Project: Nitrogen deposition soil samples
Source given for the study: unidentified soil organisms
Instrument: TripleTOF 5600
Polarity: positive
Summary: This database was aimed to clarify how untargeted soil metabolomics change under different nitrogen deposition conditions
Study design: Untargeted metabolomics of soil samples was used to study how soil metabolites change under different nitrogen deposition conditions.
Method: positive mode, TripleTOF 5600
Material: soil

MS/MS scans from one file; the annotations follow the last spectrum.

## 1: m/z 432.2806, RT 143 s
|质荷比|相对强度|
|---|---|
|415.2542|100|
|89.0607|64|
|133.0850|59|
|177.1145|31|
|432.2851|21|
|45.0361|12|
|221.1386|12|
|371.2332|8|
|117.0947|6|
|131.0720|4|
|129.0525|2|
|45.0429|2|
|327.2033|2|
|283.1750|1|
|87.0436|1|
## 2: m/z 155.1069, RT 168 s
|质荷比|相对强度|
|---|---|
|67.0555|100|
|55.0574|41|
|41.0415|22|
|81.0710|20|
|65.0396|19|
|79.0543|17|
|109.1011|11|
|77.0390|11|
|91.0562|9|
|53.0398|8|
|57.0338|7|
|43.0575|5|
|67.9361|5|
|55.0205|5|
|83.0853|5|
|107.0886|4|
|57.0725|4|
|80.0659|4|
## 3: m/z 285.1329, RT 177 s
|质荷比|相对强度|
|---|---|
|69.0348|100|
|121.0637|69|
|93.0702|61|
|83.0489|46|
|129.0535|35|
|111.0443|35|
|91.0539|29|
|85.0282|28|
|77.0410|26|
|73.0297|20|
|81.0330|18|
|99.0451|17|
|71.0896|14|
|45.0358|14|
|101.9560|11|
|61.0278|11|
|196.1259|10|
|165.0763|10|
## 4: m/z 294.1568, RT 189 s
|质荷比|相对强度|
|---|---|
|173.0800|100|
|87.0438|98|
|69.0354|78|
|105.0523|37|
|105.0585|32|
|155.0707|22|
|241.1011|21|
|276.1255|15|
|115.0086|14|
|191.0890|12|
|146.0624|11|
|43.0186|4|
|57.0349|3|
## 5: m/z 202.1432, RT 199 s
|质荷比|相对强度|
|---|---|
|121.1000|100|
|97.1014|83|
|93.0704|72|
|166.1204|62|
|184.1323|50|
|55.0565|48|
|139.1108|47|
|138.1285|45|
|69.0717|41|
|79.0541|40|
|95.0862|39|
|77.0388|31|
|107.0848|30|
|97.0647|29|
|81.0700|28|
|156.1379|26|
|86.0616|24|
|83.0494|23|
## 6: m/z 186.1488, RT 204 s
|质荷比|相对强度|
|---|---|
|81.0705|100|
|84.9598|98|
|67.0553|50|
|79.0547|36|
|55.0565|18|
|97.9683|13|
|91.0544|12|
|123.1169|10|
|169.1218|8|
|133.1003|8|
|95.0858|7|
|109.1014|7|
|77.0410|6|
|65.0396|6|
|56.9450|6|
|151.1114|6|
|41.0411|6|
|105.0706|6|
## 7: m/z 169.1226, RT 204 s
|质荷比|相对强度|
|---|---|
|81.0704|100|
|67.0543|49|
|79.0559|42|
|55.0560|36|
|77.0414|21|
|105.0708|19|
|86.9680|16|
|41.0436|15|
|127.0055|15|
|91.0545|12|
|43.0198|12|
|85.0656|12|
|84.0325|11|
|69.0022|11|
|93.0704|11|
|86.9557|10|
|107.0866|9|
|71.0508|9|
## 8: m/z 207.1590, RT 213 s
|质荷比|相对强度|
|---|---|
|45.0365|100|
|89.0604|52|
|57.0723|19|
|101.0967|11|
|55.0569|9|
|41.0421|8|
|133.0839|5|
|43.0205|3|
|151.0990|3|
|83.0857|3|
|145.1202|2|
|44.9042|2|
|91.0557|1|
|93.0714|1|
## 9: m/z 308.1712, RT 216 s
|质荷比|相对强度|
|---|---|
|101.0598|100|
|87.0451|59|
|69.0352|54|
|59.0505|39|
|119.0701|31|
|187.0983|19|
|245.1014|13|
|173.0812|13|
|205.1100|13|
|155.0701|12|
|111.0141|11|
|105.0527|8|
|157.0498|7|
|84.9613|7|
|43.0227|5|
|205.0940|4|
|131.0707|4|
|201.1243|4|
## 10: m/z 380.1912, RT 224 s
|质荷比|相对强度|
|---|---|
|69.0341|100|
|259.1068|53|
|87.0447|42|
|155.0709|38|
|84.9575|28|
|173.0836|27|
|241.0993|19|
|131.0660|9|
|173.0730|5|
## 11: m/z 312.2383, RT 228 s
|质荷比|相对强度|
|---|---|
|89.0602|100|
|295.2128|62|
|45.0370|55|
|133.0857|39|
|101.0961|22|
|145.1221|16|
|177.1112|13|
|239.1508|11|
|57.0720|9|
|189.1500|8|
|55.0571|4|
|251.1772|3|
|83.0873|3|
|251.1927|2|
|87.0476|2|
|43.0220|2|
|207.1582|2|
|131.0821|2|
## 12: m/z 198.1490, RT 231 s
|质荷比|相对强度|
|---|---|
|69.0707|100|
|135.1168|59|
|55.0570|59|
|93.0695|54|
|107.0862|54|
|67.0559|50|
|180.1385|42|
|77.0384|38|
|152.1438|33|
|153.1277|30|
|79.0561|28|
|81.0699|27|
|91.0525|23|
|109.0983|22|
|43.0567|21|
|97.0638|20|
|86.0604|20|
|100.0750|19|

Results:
1 (432.2806): The ion is C18H42NO10+. Class: Organooxygen compounds.
Annotated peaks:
  89.0607 C4H9O2+
  133.0850 C6H13O3+
  221.1386 C10H21O5+
  415.2542 C18H39O10+ (loss of NH3)
  432.2851 C18H42NO10+ precursor
2 (155.1069): The ion is C9H15O2+.
Annotated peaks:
  53.0398 C4H5+ (loss of C5H10O2)
  57.0338 C3H5O+ (loss of C6H10O)
  65.0396 C5H5+ (loss of C4H10O2)
  67.0555 C5H7+ (loss of C4H8O2)
  77.0390 C6H5+ (loss of C3H10O2)
  79.0543 C6H7+ (loss of C3H8O2)
  81.0710 C6H9+ (loss of C3H6O2)
  83.0853 C6H11+ (loss of C3H4O2)
  109.1011 C8H13+ (loss of CH2O2)
3 (285.1329): Likely formula C14H20O6 ([M+H]+, ion C14H21O6+).
Annotated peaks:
  61.0278 C2H5O2+
  69.0348 C4H5O+
  73.0297 C3H5O2+
  81.0330 C5H5O+
  83.0489 C5H7O+
  85.0282 C4H5O2+
  91.0539 C7H7+ (loss of C7H14O6)
  93.0702 C7H9+ (loss of C7H12O6)
  99.0451 C5H7O2+ (loss of C9H14O4)
  111.0443 C6H7O2+ (loss of C8H14O4)
  121.0637 C8H9O+ (loss of C6H12O5)
  129.0535 C6H9O3+ (loss of C8H12O3)
  165.0763 C6H13O5+ (loss of C8H8O)
Chance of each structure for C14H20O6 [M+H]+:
  Cc1ccc(C2OCC(O)C(C(O)C(O)CO)O2)cc1: 11%
  Cc1ccc(C2OC(CO)C(O)C(C(O)CO)O2)cc1: 9%
  OCC(O)C1OCc2ccccc2COC1C(O)CO: 6%
  something else: 74%
4 (294.1568): The ion is C12H24NO7+.
Annotated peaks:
  43.0186 C2H3O+
  87.0438 C4H7O2+
  155.0707 C8H11O3+ (loss of C4H13NO4)
  173.0800 C8H13O4+ (loss of C4H11NO3)
5 (202.1432): The ion is C10H20NO3+. Class: Fatty Acyls.
Annotated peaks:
  77.0388 C6H5+ (loss of C4H15NO3)
  79.0541 C6H7+ (loss of C4H13NO3)
  81.0700 C6H9+ (loss of C4H11NO3)
  83.0494 C5H7O+ (loss of C5H13NO2)
  86.0616 C4H8NO+ (loss of C6H12O2)
  93.0704 C7H9+ (loss of C3H11NO3)
  95.0862 C7H11+ (loss of C3H9NO3)
  97.0647 C6H9O+ (loss of C4H11NO2)
  97.1014 C7H13+ (loss of C3H7NO3)
  107.0848 C8H11+ (loss of C2H9NO3)
  121.1000 C9H13+ (loss of CH7NO3)
  138.1285 C9H16N+ (loss of CH2O2 + H2O)
  139.1108 C9H15O+ (loss of CH5NO2)
  156.1379 C9H18NO+ (loss of CH2O2)
  184.1323 C10H18NO2+ (loss of H2O)
6 (186.1488): The ion is C10H20NO2+.
Annotated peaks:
  65.0396 C5H5+ (loss of C5H15NO2)
  67.0553 C5H7+ (loss of C5H13NO2)
  79.0547 C6H7+ (loss of C4H13NO2)
  81.0705 C6H9+ (loss of C4H11NO2)
  91.0544 C7H7+ (loss of C3H13NO2)
  95.0858 C7H11+ (loss of C3H9NO2)
  105.0706 C8H9+ (loss of C2H11NO2)
  109.1014 C8H13+ (loss of C2H7NO2)
  123.1169 C9H15+ (loss of CH5NO2)
  133.1003 C10H13+ (loss of 2 H2O + NH3)
  151.1114 C10H15O+ (loss of H2O + NH3)
  169.1218 C10H17O2+ (loss of NH3)
7 (169.1226): The ion is C10H17O2+. Another ion of the same compound would help confirm this.
Annotated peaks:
  67.0543 C5H7+ (loss of C5H10O2)
  81.0704 C6H9+ (loss of C4H8O2)
  85.0656 C5H9O+ (loss of C5H8O)
  91.0545 C7H7+ (loss of C3H10O2)
  93.0704 C7H9+ (loss of C3H8O2)
  105.0708 C8H9+ (loss of C2H8O2)
  107.0866 C8H11+ (loss of C2H6O2)
8 (207.1590): Putatively Triethylene glycol monobutyl ether (C10H22O4, [M+H]+): CCCCOCCOCCOCCO. (Organic oxygen compounds > Organooxygen compounds).
Annotated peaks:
  89.0604 C4H9O2+ (*CCOCCO)
  101.0967 C6H13O+ (*CCOCCCC)
9 (308.1712): Likely formula C13H22O7 ([M+NH4]+, ion C13H26NO7+). Class: Carboxylic acids and derivatives.
Annotated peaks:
  59.0505 C3H7O+
  87.0451 C4H7O2+
  101.0598 C5H9O2+
  119.0701 C5H11O3+ (loss of C8H15NO4)
  155.0701 C8H11O3+ (loss of C5H15NO4)
  157.0498 C7H9O4+ (loss of C6H17NO3)
  173.0812 C8H13O4+ (loss of C5H13NO3)
  187.0983 C9H15O4+ (loss of C4H11NO3)
  245.1014 C11H17O6+ (loss of C2H9NO)
Chance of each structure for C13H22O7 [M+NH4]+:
  COC(=O)CC(C)OC(=O)CC(C)OC(=O)CC(C)O: 46%
  something else: 54%
10 (380.1912): The ion is C16H30NO9+. Class: Carboxylic acids and derivatives.
Annotated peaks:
  69.0341 C4H5O+
  87.0447 C4H7O2+
  155.0709 C8H11O3+
11 (312.2383): Likely formula C14H30O6 ([M+NH4]+, ion C14H34NO6+). Class: Organooxygen compounds.
Annotated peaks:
  89.0602 C4H9O2+
  101.0961 C6H13O+
  133.0857 C6H13O3+ (loss of C8H21NO3)
  145.1221 C8H17O2+ (loss of C6H17NO4)
  239.1508 C10H23O6+ (loss of C4H11N)
  295.2128 C14H31O6+ (loss of NH3)
Chance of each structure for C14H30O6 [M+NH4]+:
  2-[2-[2-[2-(2-butoxyethoxy)ethoxy]ethoxy]ethoxy]ethanol, CCCCOCCOCCOCCOCCOCCO: 46%
  something else: 54%
12 (198.1490): The ion is C11H20NO2+.
Annotated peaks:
  69.0707 C5H9+ (loss of C6H11NO2)
  77.0384 C6H5+ (loss of C5H15NO2)
  81.0699 C6H9+ (loss of C5H11NO2)
  86.0604 C4H8NO+ (loss of C7H12O)
  93.0695 C7H9+ (loss of C4H11NO2)
  97.0638 C6H9O+ (loss of C5H11NO)
  100.0750 C5H10NO+ (loss of C6H10O)
  107.0862 C8H11+ (loss of C3H9NO2)
  135.1168 C10H15+ (loss of CH5NO2)
  152.1438 C10H18N+ (loss of CH2O2)
  153.1277 C10H17O+ (loss of CH3NO)
  180.1385 C11H18NO+ (loss of H2O)
